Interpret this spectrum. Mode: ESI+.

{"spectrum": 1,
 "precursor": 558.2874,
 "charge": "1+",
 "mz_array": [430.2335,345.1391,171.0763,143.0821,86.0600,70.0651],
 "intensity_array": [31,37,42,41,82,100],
 "ion": ["","","C7H11N2O3+","C6H11N2O2+","C4H8NO+","C4H8N+"]}
Likely formula C23H39N7O9 ([M+H]+, ion C23H40N7O9+). It comes off at 841 s. Collision energy 50.

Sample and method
Organism or sample type: Escherichia coli
Acquired on: Thermo Orbitrap Exploris 240
Strain: clinical isolate
Treatment: untreated growth control
Time: 4 h
Material: culture supernatant
Dataset: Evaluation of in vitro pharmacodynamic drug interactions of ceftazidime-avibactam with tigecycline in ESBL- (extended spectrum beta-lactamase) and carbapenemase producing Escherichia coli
